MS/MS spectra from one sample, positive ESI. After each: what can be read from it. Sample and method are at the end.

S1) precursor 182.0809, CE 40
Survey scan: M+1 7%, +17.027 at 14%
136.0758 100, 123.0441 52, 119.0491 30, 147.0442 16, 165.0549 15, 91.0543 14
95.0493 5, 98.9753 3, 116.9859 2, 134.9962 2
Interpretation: C9H11NO3, seen as [M+H]+. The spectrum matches Tyrosine, O=C(O)C(N)Cc1ccc(O)cc1 (MSI level 2). Eluted at 8.2 min.
Peaks: 91.0543 C7H7+ (loss of C2H5NO3); 95.0493 C6H7O+ (loss of C3H5NO2); 119.0491 C8H7O+ (loss of CH5NO2); 123.0441 C7H7O2+ (loss of C2H5NO); 136.0758 C8H10NO+ (loss of CH2O2); 147.0442 C9H7O2+ (loss of H2O + NH3); 165.0549 C9H9O3+ (loss of NH3)

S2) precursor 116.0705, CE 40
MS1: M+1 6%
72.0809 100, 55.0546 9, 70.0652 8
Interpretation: Ion formula C5H10NO2+; adduct and structure open. Eluted at 8.2 min.
Peaks: 55.0546 C4H7+ (loss of CH3NO2); 70.0652 C4H8N+ (loss of CH2O2); 72.0809 C4H10N+ (loss of CO2)

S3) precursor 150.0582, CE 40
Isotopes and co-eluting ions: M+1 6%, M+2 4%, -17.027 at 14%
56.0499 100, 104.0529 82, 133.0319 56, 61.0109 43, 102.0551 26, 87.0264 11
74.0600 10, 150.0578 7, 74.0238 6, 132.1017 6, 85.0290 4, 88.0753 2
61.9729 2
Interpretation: Methionine, C5H11NO2S, [M+H]+, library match (level 2). SMILES CSCCC(N)C(=O)O. Eluted at 8.4 min.
Peaks: 56.0499 C3H6N+ (loss of C2H6O2S); 61.0109 C2H5S+ (loss of C3H7NO2); 74.0238 C2H4NO2+ (loss of C3H8S); 74.0600 C3H8NO+ (loss of C2H4OS); 85.0290 C4H5O2+ (loss of CH7NS); 87.0264 C4H7S+ (loss of CH5NO2); 102.0551 C4H8NO2+ (loss of CH4S); 104.0529 C4H10NS+ (loss of CH2O2); 133.0319 C5H9O2S+ (loss of NH3); 150.0578 C5H12NO2S+ (precursor)

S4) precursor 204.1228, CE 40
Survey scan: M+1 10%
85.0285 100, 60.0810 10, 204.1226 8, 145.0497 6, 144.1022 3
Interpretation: Ion formula C9H18NO4+; adduct and structure open. Class: Carboxylic acids and derivatives. Eluted at 8.4 min.
Peaks: 60.0810 C3H10N+; 85.0285 C4H5O2+; 145.0497 C6H9O4+ (loss of C3H9N); 204.1226 C9H18NO4+ (precursor)

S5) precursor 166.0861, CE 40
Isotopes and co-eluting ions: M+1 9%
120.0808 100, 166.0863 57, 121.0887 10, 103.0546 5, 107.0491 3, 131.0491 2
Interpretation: Ion formula C9H12NO2+; adduct and structure open. Eluted at 8.3 min.
Peaks: 103.0546 C8H7+ (loss of CH5NO2); 120.0808 C8H10N+ (loss of CH2O2); 121.0887 C8H11N+•; 166.0863 C9H12NO2+ (precursor)
Structure candidates, most likely first: Cinnamic acid, O=C(O)C=Cc1ccccc1 as [M+NH4]+ (0.30); Phenylalanine, NC(Cc1ccccc1)C(=O)O as [M+H]+ (0.12); none of these (0.58)

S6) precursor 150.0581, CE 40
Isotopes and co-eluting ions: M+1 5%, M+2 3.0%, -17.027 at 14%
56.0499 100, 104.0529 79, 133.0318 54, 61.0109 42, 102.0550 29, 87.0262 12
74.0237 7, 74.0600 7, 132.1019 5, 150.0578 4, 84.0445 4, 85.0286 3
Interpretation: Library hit: Methionine; C5H11NO2S; [M+H]+; CSCCC(N)C(=O)O. Eluted at 8.2 min.
Peaks: 56.0499 C3H6N+ (loss of C2H6O2S); 61.0109 C2H5S+ (loss of C3H7NO2); 74.0237 C2H4NO2+ (loss of C3H8S); 74.0600 C3H8NO+ (loss of C2H4OS); 84.0445 C4H6NO+ (loss of CH6OS); 85.0286 C4H5O2+ (loss of CH7NS); 87.0262 C4H7S+ (loss of CH5NO2); 102.0550 C4H8NO2+ (loss of CH4S); 104.0529 C4H10NS+ (loss of CH2O2); 133.0318 C5H9O2S+ (loss of NH3); 150.0578 C5H12NO2S+ (precursor)

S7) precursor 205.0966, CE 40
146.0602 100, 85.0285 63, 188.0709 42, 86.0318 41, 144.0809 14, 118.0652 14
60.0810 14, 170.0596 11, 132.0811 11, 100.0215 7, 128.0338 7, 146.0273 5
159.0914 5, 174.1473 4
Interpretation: Tentative: Tryptophan (C11H12N2O2, [M+H]+), NC(Cc1c[nH]c2ccccc12)C(=O)O, or a close isomer. Alternative with the same formula: O=C(O)CNCc1c[nH]c2ccccc12. Eluted at 8.4 min.
Peaks: 118.0652 C8H8N+ (loss of C3H5NO2); 132.0811 C9H10N+ (loss of C2H3NO2); 144.0809 C10H10N+ (loss of CH3NO2); 146.0602 C9H8NO+ (loss of C2H5NO); 159.0914 C10H11N2+ (loss of CH2O2); 170.0596 C11H8NO+ (loss of H2O + NH3); 188.0709 C11H10NO2+ (loss of NH3)

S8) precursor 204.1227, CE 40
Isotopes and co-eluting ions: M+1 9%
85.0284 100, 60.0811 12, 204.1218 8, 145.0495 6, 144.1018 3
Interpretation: Ion formula C9H18NO4+; adduct and structure open. Eluted at 8.2 min.
Peaks: 60.0811 C3H10N+; 85.0284 C4H5O2+; 145.0495 C6H9O4+ (loss of C3H9N); 204.1218 C9H18NO4+ (precursor)

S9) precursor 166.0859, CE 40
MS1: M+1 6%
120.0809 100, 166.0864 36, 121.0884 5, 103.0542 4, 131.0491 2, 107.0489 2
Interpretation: C9H11NO2, seen as [M+H]+. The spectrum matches Phenylalanine, NC(Cc1ccccc1)C(=O)O (MSI level 2). Eluted at 8.5 min.
Peaks: 103.0542 C8H7+ (loss of CH5NO2); 107.0489 C7H7O+ (loss of C2H5NO); 120.0809 C8H10N+ (loss of CH2O2); 131.0491 C9H7O+ (loss of H2O + NH3); 166.0864 C9H12NO2+ (precursor)

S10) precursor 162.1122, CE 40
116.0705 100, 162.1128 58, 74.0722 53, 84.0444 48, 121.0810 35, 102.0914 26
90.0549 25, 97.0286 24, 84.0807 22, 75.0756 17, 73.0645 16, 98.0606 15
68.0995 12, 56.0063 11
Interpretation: Ion formula C7H16NO3+; adduct and structure open. Eluted at 8.2 min.
Peaks: 73.0645 C4H9O+ (loss of C3H7NO2); 84.0444 C4H6NO+ (loss of C3H10O2); 84.0807 C5H10N+ (loss of C2H6O3); 90.0549 C3H8NO2+ (loss of C4H8O); 98.0606 C5H8NO+ (loss of C2H8O2); 102.0914 C5H12NO+ (loss of C2H4O2); 116.0705 C5H10NO2+ (loss of C2H6O); 162.1128 C7H16NO3+ (precursor)

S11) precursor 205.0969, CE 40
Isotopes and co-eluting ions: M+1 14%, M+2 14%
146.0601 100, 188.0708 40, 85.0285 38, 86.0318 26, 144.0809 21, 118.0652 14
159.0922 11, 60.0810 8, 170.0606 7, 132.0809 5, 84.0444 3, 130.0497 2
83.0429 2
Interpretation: C11H12N2O2, [M+H]+: Tryptophan or an isomer (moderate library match). NC(Cc1c[nH]c2ccccc12)C(=O)O Could also be O=C(O)CNCc1c[nH]c2ccccc12. Eluted at 8.1 min.
Peaks: 118.0652 C8H8N+ (loss of C3H5NO2); 132.0809 C9H10N+ (loss of C2H3NO2); 144.0809 C10H10N+ (loss of CH3NO2); 146.0601 C9H8NO+ (loss of C2H5NO); 159.0922 C10H11N2+ (loss of CH2O2); 170.0606 C11H8NO+ (loss of H2O + NH3); 188.0708 C11H10NO2+ (loss of NH3)

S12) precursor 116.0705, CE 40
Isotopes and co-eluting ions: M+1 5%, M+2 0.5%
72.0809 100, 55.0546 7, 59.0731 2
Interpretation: Ion formula C5H10NO2+; adduct and structure open. Eluted at 8.4 min.
Peaks: 55.0546 C4H7+ (loss of CH3NO2); 72.0809 C4H10N+ (loss of CO2)

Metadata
Organism or sample type: Mus musculus
MS platform: Thermo Q Exactive Orbitrap
Sample metadata: material: tumor interstitial fluid (pancreatic ductal adenocarcinoma); genotype: control (Arg1fl/fl); chromatography: HILIC; XBridge Amide (100 x 4.6mm,3.5um)
Data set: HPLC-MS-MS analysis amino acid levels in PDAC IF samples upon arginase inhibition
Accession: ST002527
